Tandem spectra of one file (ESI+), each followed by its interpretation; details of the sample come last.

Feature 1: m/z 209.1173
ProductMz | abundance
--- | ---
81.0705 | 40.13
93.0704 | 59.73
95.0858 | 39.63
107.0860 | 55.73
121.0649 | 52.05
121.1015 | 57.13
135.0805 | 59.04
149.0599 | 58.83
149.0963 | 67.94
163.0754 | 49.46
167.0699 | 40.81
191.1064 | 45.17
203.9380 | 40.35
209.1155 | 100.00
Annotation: Not annotated. Eluted at 0.3 min.

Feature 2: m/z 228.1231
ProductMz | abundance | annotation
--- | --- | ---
80.0500 | 14.20 | C5H6N+
86.0969 | 4.11 | C5H12N+
88.0398 | 19.41 | C3H6NO2+
95.0859 | 9.61 | C7H11+
122.0967 | 44.43 | C8H12N+
123.0807 | 5.16 | C8H11O+
126.0551 | 15.59 | C6H8NO2+
150.0916 | 13.28 | C9H12NO+
156.1019 | 4.06 | C8H14NO2+
168.1020 | 87.65 | C9H14NO2+
182.1174 | 7.55 | C10H16NO2+
210.1120 | 10.93 | 
210.1487 | 9.89 | 
228.1225 | 100.00 | C11H18NO4+ (precursor)
Annotation: Likely formula C11H17NO4 ([M+H]+, ion C11H18NO4+). Likely class: Carboxylic acids and derivatives. Confidence 0.70. Eluted at 1.1 min.

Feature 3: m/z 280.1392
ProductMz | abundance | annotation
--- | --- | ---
60.0451 | 18.81 | C2H6NO+
74.0607 | 21.80 | C3H8NO+
85.0288 | 16.27 | C4H5O2+
104.0710 | 20.67 | C4H10NO2+
141.0471 | 15.23 | 
146.0812 | 13.33 | C6H12NO3+
152.0708 | 16.61 | C8H10NO2+
170.0820 | 15.01 | C8H12NO3+
212.0920 | 22.68 | C10H14NO4+
230.1022 | 42.41 | C10H16NO5+
244.1175 | 20.58 | 
248.1128 | 100.00 | C10H18NO6+
262.1284 | 65.72 | C11H20NO6+
280.1374 | 48.12 | C11H22NO7+ (precursor)
Annotation: Likely formula C11H21NO7 ([M+H]+, ion C11H22NO7+). Likely class: Organooxygen compounds. Confidence 0.94. Eluted at 0.9 min.

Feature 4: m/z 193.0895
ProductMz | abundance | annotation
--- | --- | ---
57.0342 | 18.62 | C3H5O+
61.0291 | 7.24 | C2H5O2+
71.0134 | 3.45 | 
71.0498 | 18.84 | C4H7O+
99.0444 | 6.34 | C5H7O2+
103.0393 | 19.87 | C4H7O3+
113.0600 | 7.32 | C6H9O2+
117.0550 | 3.02 | 
131.0704 | 100.00 | C6H11O3+
161.1006 | 2.03 | 
Annotation: Likely formula C8H17O3S ([M]+, ion C8H17O3S+). Confidence 0.87. Eluted at 0.9 min.
Chance of each structure for C8H17O3S [M]+: COC(=O)CC(O)CC[S+](C)C (in silico): 0.19; something else: 0.81

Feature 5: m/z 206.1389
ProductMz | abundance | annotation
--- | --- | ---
59.0499 | 6.47 | C3H7O+
60.0816 | 5.55 | C3H10N+
75.0447 | 10.07 | C3H7O2+
87.0446 | 7.93 | C4H7O2+
88.0762 | 13.16 | C4H10NO+
98.0605 | 8.81 | C5H8NO+
112.0760 | 7.96 | C6H10NO+
116.0709 | 7.98 | C5H10NO2+
132.1020 | 8.61 | C6H14NO2+
142.0863 | 5.56 | C7H12NO2+
156.1020 | 5.95 | C8H14NO2+
174.1126 | 26.10 | C8H16NO3+
188.1279 | 5.38 | C9H18NO3+
206.1384 | 100.00 | C9H20NO4+ (precursor)
Annotation: Ion formula C9H20NO4+; adduct and structure open. Confidence 1.00. Eluted at 0.7 min.

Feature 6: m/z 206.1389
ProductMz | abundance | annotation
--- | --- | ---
71.0498 | 10.36 | C4H7O+
74.0607 | 42.62 | C3H8NO+
86.0969 | 11.22 | C5H12N+
88.0762 | 10.49 | C4H10NO+
97.0652 | 17.90 | C6H9O+
98.0605 | 9.97 | C5H8NO+
99.0444 | 67.31 | C5H7O2+
112.0760 | 9.64 | C6H10NO+
114.0553 | 13.37 | 
118.0865 | 67.49 | C5H12NO2+
132.1020 | 13.49 | C6H14NO2+
156.0654 | 14.29 | 
174.1126 | 19.67 | C8H16NO3+
206.1383 | 100.00 | C9H20NO4+ (precursor)
Annotation: Ion formula C9H20NO4+; adduct and structure open. Confidence 0.99. Eluted at 1.2 min.

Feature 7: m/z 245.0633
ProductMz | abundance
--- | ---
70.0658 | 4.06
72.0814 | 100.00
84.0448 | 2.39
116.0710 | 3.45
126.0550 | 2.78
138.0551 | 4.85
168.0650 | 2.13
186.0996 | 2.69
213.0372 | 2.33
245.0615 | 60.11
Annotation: Unassigned. Eluted at 1.0 min.

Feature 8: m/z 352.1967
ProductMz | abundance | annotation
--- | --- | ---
60.0815 | 14.77 | C3H10N+
69.0341 | 4.26 | C4H5O+
73.0290 | 4.68 | C3H5O2+
74.0607 | 6.34 | C3H8NO+
83.0497 | 5.69 | C5H7O+
85.0289 | 9.74 | C4H5O2+
86.0969 | 6.95 | C5H12N+
88.0763 | 5.02 | C4H10NO+
97.0287 | 6.60 | C5H5O2+
99.0446 | 4.75 | C5H7O2+
115.0393 | 9.64 | C5H7O3+
174.1126 | 16.09 | C8H16NO3+
334.1868 | 7.26 | C15H28NO7+
352.1972 | 100.00 | C15H30NO8+ (precursor)
Annotation: Ion formula C15H30NO8+; adduct and structure open. Confidence 1.00. Eluted at 1.0 min.

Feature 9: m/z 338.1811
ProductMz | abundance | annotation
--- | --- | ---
58.0659 | 18.21 | C3H8N+
70.0657 | 9.91 | C4H8N+
74.0607 | 33.33 | C3H8NO+
88.0762 | 29.00 | C4H10NO+
98.0605 | 13.88 | C5H8NO+
112.0761 | 20.72 | C6H10NO+
118.0865 | 40.53 | C5H12NO2+
132.1020 | 20.23 | C6H14NO2+
160.0968 | 31.35 | C7H14NO3+
174.1126 | 40.38 | C8H16NO3+
192.1232 | 17.21 | C8H18NO4+
306.1550 | 11.49 | C13H24NO7+
320.1707 | 22.30 | C14H26NO7+
338.1816 | 100.00 | C14H28NO8+ (precursor)
Annotation: Ion formula C14H28NO8+; adduct and structure open. Confidence 0.98. Eluted at 0.9 min.

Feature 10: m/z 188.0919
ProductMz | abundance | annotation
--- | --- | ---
60.0451 | 29.79 | C2H6NO+
72.0451 | 16.50 | C3H6NO+
83.0497 | 26.39 | C5H7O+
84.0449 | 100.00 | C4H6NO+
85.0289 | 66.21 | C4H5O2+
86.0605 | 13.92 | C4H8NO+
110.0604 | 13.51 | C6H8NO+
111.0444 | 45.75 | C6H7O2+
126.0551 | 40.70 | C6H8NO2+
128.0708 | 63.53 | C6H10NO2+
129.0547 | 19.42 | C6H9O3+
146.0812 | 17.55 | C6H12NO3+
170.0813 | 17.42 | C8H12NO3+
188.0918 | 43.33 | C8H14NO4+ (precursor)
Annotation: Ion formula C8H14NO4+; adduct and structure open. Likely class: Organooxygen compounds. Confidence 1.00. Eluted at 1.0 min.

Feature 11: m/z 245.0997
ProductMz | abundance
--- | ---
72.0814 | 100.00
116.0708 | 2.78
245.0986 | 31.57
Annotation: No confident match or formula. Eluted at 0.9 min.

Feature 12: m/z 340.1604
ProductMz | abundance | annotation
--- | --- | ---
60.0451 | 38.92 | C2H6NO+
72.0451 | 18.27 | C3H6NO+
74.0606 | 23.23 | C3H8NO+
84.0450 | 26.49 | C4H6NO+
126.0552 | 18.14 | C6H8NO2+
146.0813 | 61.13 | C6H12NO3+
160.0969 | 20.67 | C7H14NO3+
162.0761 | 72.51 | C6H12NO4+
290.1236 | 23.99 | C12H20NO7+
296.0722 | 18.46 | 
304.1396 | 21.92 | C13H22NO7+
308.1341 | 33.33 | C12H22NO8+
322.1494 | 67.24 | 
340.1601 | 100.00 | C13H26NO9+ (precursor)
Annotation: Likely formula C13H25NO9 ([M+H]+, ion C13H26NO9+). Confidence 0.93. Eluted at 0.9 min.
Chance of each structure for C13H25NO9 [M+H]+: Camiglibose, COC1OC(CN2CC(O)C(O)C(O)C2CO)C(O)C(O)C1O: 0.20; OCC1NC(CC2OC(CO)C(O)C(O)C2O)C(O)C(O)C1O: 0.03; something else: 0.77

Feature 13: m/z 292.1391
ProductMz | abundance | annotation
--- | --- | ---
60.0452 | 12.09 | C2H6NO+
74.0606 | 25.88 | C3H8NO+
84.0448 | 15.53 | C4H6NO+
87.0445 | 15.87 | C4H7O2+
88.0762 | 10.93 | C4H10NO+
98.0605 | 12.88 | C5H8NO+
102.0553 | 12.41 | C4H8NO2+
116.0708 | 42.72 | C5H10NO2+
126.0551 | 16.21 | C6H8NO2+
130.0863 | 24.01 | C6H12NO2+
146.0811 | 14.15 | C6H12NO3+
242.1022 | 11.05 | C11H16NO5+
274.1275 | 36.21 | 
292.1394 | 100.00 | C12H22NO7+ (precursor)
Annotation: Ion formula C12H22NO7+; adduct and structure open. Confidence 0.99. Eluted at 1.1 min.

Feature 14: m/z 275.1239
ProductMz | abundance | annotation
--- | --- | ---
84.0449 | 1.60 | C4H6NO+
88.0762 | 2.08 | C4H10NO+
126.0552 | 2.13 | C6H8NO2+
140.0705 | 1.48 | C7H10NO2+
167.0815 | 3.66 | C8H11N2O2+
200.0793 | 8.83 | C8H12N2O4+•
211.0711 | 1.55 | C9H11N2O4+
213.0873 | 2.05 | C9H13N2O4+
215.1037 | 1.61 | C9H15N2O4+
227.1025 | 3.45 | C10H15N2O4+
228.0741 | 1.85 | 
229.0820 | 3.65 | C9H13N2O5+
260.1003 | 18.60 | C10H16N2O6+•
275.1252 | 100.00 | C11H19N2O6+ (precursor)
Annotation: Likely formula C11H18N2O6 ([M+H]+, ion C11H19N2O6+). Likely class: Carboxylic acids and derivatives. Confidence 0.94. Eluted at 0.9 min.
Chance of each structure for C11H18N2O6 [M+H]+: Palythine-serine, COC1=C(NC(CO)C(=O)O)CC(O)(CO)CC1=N: 0.07; COC1=C(NCO)CC(O)(CO)CC1=NCC(=O)O (in silico): 0.03; something else: 0.90

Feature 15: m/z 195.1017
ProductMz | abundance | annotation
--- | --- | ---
81.0705 | 22.83 | C6H9+
89.0602 | 48.00 | 
93.0703 | 38.26 | C7H9+
95.0859 | 25.54 | C7H11+
107.0859 | 54.00 | C8H11+
121.1014 | 46.75 | C9H13+
135.0443 | 26.20 | C8H7O2+
135.0806 | 61.91 | C9H11O+
135.1169 | 32.40 | 
149.0962 | 62.89 | C10H13O+
153.0911 | 26.37 | C9H13O2+
167.0704 | 23.44 | C9H11O3+
177.0910 | 58.84 | C11H13O2+
195.1016 | 100.00 | C11H15O3+ (precursor)
Annotation: Ion formula C11H15O3+; adduct and structure open. Confidence 1.00. Eluted at 0.4 min.

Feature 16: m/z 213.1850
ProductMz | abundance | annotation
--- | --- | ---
55.0550 | 50.49 | C4H7+
69.0705 | 100.00 | C5H9+
71.0498 | 44.56 | C4H7O+
81.0704 | 70.17 | C6H9+
83.0861 | 64.79 | C6H11+
84.9603 | 79.20 | 
88.0762 | 45.00 | 
93.0704 | 42.33 | C7H9+
95.0860 | 81.64 | C7H11+
97.1015 | 51.46 | C7H13+
107.0859 | 46.90 | C8H11+
121.1015 | 47.29 | 
153.0549 | 52.69 | 
213.1848 | 67.43 | C13H25O2+ (precursor)
Annotation: Likely formula C13H24O2 ([M+H]+, ion C13H25O2+). Confidence 0.98. Eluted at 0.2 min.

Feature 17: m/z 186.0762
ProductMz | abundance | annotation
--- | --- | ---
60.0452 | 13.42 | C2H6NO+
84.0449 | 17.72 | C4H6NO+
84.9602 | 43.31 | 
98.0606 | 33.18 | C5H8NO+
99.0445 | 14.76 | C5H7O2+
102.9706 | 15.10 | 
126.0552 | 100.00 | C6H8NO2+
133.9651 | 11.04 | 
135.0079 | 16.54 | 
144.0656 | 54.69 | C6H10NO3+
154.0499 | 12.66 | C7H8NO3+
163.0029 | 18.42 | 
168.0645 | 18.85 | 
186.0760 | 35.03 | C8H12NO4+ (precursor)
Annotation: Ion formula C8H12NO4+; adduct and structure open. Confidence 0.99. Eluted at 0.5 min.

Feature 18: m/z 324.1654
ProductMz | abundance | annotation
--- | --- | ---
74.0607 | 31.27 | C3H8NO+
87.0445 | 19.57 | C4H7O2+
98.0605 | 18.41 | C5H8NO+
116.0709 | 40.75 | C5H10NO2+
130.0864 | 100.00 | C6H12NO2+
131.0704 | 13.75 | C6H11O3+
146.0813 | 39.55 | C6H12NO3+
160.0969 | 23.30 | C7H14NO3+
256.1176 | 12.23 | 
274.1284 | 29.13 | C12H20NO6+
288.1436 | 17.70 | 
292.1389 | 93.85 | 
306.1546 | 88.43 | 
324.1666 | 91.55 | C13H26NO8+ (precursor)
Annotation: Likely formula C13H25NO8 ([M+H]+, ion C13H26NO8+). Confidence 0.90. Eluted at 1.0 min.

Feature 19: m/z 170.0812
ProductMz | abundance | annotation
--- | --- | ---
60.0451 | 5.92 | C2H6NO+
82.0656 | 13.74 | C5H8N+
83.0496 | 28.48 | C5H7O+
84.0449 | 15.79 | C4H6NO+
86.0605 | 13.97 | C4H8NO+
92.0499 | 13.19 | C6H6N+
93.0576 | 10.94 | C6H7N+•
98.0604 | 7.21 | C5H8NO+
110.0604 | 22.22 | C6H8NO+
111.0443 | 63.35 | C6H7O2+
128.0707 | 100.00 | C6H10NO2+
146.9964 | 5.67 | 
152.0704 | 9.32 | C8H10NO2+
152.1069 | 13.58 | 
Annotation: Ion formula C8H12NO3+; adduct and structure open. Confidence 1.00. Eluted at 1.1 min.

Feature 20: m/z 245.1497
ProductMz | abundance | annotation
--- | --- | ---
72.0814 | 100.00 | C4H10N+
245.1492 | 12.00 | C11H21N2O4+ (precursor)
Annotation: Ion formula C11H21N2O4+; adduct and structure open. Confidence 0.98. Eluted at 1.0 min.

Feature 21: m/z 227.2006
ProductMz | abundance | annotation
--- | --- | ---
55.0550 | 45.68 | C4H7+
57.0706 | 49.76 | C4H9+
67.0549 | 47.95 | C5H7+
69.0705 | 100.00 | C5H9+
81.0704 | 61.77 | C6H9+
83.0861 | 72.51 | C6H11+
93.0704 | 44.78 | C7H9+
95.0859 | 70.56 | C7H11+
97.1017 | 44.21 | C7H13+
107.0857 | 52.34 | C8H11+
109.1016 | 49.39 | C8H13+
121.1013 | 52.78 | C9H13+
167.0703 | 57.37 | 
227.2002 | 75.68 | C14H27O2+ (precursor)
Annotation: Likely formula C14H26O2 ([M+H]+, ion C14H27O2+). Confidence 0.97. Eluted at 0.4 min.

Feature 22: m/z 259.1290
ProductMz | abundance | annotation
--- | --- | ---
151.0863 | 0.93 | C8H11N2O+
170.0808 | 1.55 | C8H12NO3+
184.0843 | 10.82 | C8H12N2O3+•
185.0921 | 2.46 | C8H13N2O3+
199.1080 | 1.12 | C9H15N2O3+
208.0840 | 0.81 | 
211.1081 | 0.92 | C10H15N2O3+
212.0791 | 3.14 | C9H12N2O4+•
213.0870 | 5.97 | C9H13N2O4+
214.0949 | 0.75 | 
223.1077 | 4.04 | C11H15N2O3+
241.1185 | 1.14 | C11H17N2O4+
244.1054 | 22.69 | C10H16N2O5+•
259.1288 | 100.00 | C11H19N2O5+ (precursor)
Annotation: Likely formula C11H18N2O5 ([M+H]+, ion C11H19N2O5+). Confidence 1.00. Eluted at 0.7 min.
Chance of each structure for C11H18N2O5 [M+H]+: aplysiapalythine C, CN=C1CC(O)(CO)CC(NCC(=O)O)=C1OC: 0.29; COC1=C(NC=C(O)CO)CC(O)(CO)CC1=N (in silico): 0.06; something else: 0.65

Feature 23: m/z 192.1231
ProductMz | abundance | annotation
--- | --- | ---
60.0451 | 20.08 | C2H6NO+
71.0498 | 13.70 | C4H7O+
74.0607 | 38.23 | C3H8NO+
84.0450 | 8.28 | C4H6NO+
85.0653 | 8.10 | C5H9O+
97.0652 | 16.25 | C6H9O+
98.0605 | 8.54 | C5H8NO+
99.0445 | 100.00 | C5H7O2+
104.0710 | 15.19 | C4H10NO2+
113.0600 | 15.91 | C6H9O2+
118.0865 | 37.92 | C5H12NO2+
143.0704 | 20.59 | C7H11O3+
160.0969 | 25.39 | C7H14NO3+
192.1229 | 41.53 | C8H18NO4+ (precursor)
Annotation: Ion formula C8H18NO4+; adduct and structure open. Confidence 1.00. Eluted at 1.1 min.

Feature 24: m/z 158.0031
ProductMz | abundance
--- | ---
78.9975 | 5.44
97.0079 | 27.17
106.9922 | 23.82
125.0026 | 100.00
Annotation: Unassigned. Eluted at 0.6 min.

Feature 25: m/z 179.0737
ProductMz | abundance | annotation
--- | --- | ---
55.0550 | 7.65 | C4H7+
57.0343 | 16.35 | C3H5O+
75.0447 | 40.00 | C3H7O2+
85.0289 | 17.04 | C4H5O2+
89.0238 | 6.62 | C3H5O3+
95.0859 | 5.65 | C7H11+
99.0444 | 9.27 | C5H7O2+
117.0549 | 100.00 | C5H9O3+
122.0727 | 7.72 | 
133.1012 | 6.29 | 
136.0883 | 7.87 | 
137.0963 | 6.10 | 
161.0961 | 31.80 | 
179.0721 | 6.95 | C7H15O3S+ (precursor)
Annotation: Ion formula C7H15O3S+; adduct and structure open. Confidence 0.96. Eluted at 0.7 min.

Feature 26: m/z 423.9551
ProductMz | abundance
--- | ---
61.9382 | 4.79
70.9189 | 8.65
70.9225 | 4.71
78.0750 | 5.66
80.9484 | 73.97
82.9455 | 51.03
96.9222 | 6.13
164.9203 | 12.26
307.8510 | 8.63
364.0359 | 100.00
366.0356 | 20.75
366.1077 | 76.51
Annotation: Unassigned. Eluted at 0.6 min.

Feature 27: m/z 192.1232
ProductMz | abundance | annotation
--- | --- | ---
74.0606 | 19.82 | C3H8NO+
84.0813 | 6.20 | C5H10N+
88.0761 | 10.05 | C4H10NO+
98.0604 | 29.86 | C5H8NO+
99.0444 | 5.03 | C5H7O2+
100.0760 | 5.13 | C5H10NO+
101.0601 | 6.19 | C5H9O2+
112.0759 | 10.89 | C6H10NO+
116.0708 | 16.30 | C5H10NO2+
118.0864 | 38.94 | C5H12NO2+
132.1020 | 7.05 | C6H14NO2+
142.0863 | 16.19 | C7H12NO2+
174.1125 | 41.92 | C8H16NO3+
192.1229 | 100.00 | C8H18NO4+ (precursor)
Annotation: Likely formula C8H17NO4 ([M+H]+, ion C8H18NO4+). Confidence 0.91. Eluted at 0.6 min.

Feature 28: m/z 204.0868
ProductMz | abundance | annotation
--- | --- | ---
60.0451 | 12.14 | C2H6NO+
84.0449 | 53.22 | C4H6NO+
87.0683 | 8.54 | 
96.0448 | 11.79 | C5H6NO+
97.0288 | 10.80 | C5H5O2+
98.0605 | 20.39 | C5H8NO+
111.0444 | 9.30 | C6H7O2+
126.0551 | 100.00 | C6H8NO2+
128.0707 | 8.92 | C6H10NO2+
138.0550 | 92.38 | C7H8NO2+
144.0656 | 44.41 | C6H10NO3+
168.0656 | 17.24 | C8H10NO3+
186.0763 | 12.82 | C8H12NO4+
204.0860 | 13.66 | C8H14NO5+ (precursor)
Annotation: Ion formula C8H14NO5+; adduct and structure open. Confidence 1.00. Eluted at 1.0 min.

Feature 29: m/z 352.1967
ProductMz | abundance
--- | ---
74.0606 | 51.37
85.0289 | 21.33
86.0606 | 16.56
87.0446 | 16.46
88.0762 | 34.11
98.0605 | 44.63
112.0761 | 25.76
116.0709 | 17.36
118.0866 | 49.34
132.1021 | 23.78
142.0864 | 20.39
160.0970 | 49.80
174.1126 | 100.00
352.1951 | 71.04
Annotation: Unknown. Eluted at 1.1 min.

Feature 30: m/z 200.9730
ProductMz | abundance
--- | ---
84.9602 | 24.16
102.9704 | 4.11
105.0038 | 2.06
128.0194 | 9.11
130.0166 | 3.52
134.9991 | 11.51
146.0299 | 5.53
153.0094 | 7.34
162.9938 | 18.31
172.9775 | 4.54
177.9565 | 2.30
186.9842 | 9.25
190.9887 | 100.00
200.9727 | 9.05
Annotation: Unknown. Eluted at 0.6 min.

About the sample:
Source given for the study: dissolved organic matter
MS platform: Q Exactive Plus
Preparation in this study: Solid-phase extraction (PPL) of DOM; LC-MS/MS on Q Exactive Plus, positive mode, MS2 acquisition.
Study design: An interlaboratory study of dissolved organic matter (DOM) analysed by LC-MS/MS. Sample types appear to include a DOM extract (A), dilutions or mixtures with M (A5M, A15M, A45M), M alone, and a solid-phase extraction blank. Triplicate injections per sample.
Run details: material: dissolved organic matter, PPL extract
Dataset: NIOZ data for DOM interlaboratory study
Repository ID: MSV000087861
